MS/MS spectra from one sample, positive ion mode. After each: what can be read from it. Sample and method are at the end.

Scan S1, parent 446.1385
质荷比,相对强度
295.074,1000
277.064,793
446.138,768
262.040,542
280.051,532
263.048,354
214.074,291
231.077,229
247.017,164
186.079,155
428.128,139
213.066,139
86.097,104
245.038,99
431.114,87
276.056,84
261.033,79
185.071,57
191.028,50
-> Composition C21H24N3O6S+; not identified further. Confidence 0.96. Observed at 135 s.

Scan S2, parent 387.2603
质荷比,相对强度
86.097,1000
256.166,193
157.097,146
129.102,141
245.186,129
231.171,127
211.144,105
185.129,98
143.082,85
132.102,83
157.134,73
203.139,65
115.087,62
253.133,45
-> Peaks explained: 256.166 C12H22N3O3+, 86.097 C5H12N+. Likely formula C18H34N4O5 ([M+H]+, ion C18H35N4O5+). Confidence 0.92. Observed at 135 s.
Possible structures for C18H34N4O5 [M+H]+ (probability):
  CCC(C)C(N)C(=O)NC(C)C(=O)NC(C)C(=O)NC(C(=O)O)C(C)CC: 0.05
  CC(C)CC(N)C(=O)NC(C)C(=O)NC(C)C(=O)NC(CC(C)C)C(=O)O (in silico): 0.04
  CC(C)CC(NC(=O)C(C)NC(=O)C(CC(C)C)NC(=O)C(C)N)C(=O)O: 0.04
  not listed: 0.87

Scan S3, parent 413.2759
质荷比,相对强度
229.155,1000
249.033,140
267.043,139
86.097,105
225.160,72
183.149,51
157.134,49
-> Main product ions: 229.155 C11H21N2O3+, 86.097 C5H12N+. Likely formula C20H36N4O5 ([M+H]+, ion C20H37N4O5+). Confidence 0.93. Observed at 136 s.

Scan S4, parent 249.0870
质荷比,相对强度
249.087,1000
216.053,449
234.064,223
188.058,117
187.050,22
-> Likely formula C12H12N2O4 ([M+H]+, ion C12H13N2O4+). Confidence 0.98. Observed at 135 s.

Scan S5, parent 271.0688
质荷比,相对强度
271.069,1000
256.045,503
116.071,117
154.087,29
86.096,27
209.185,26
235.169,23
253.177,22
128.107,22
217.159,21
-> Likely formula C12H12N2O4 ([M+Na]+, ion C12H12N2NaO4+). Another ion of the same compound would help confirm this. Confidence 0.91. Observed at 135 s.

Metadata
Sample origin: Amycolatopsis
Mass spectrometer: Q-Exactive
Study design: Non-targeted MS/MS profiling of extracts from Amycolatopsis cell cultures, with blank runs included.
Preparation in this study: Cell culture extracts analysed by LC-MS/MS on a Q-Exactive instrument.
Material: cell culture extract
Method: Q-Exactive LC-MS/MS
Title: Amycolatopsis Extracts
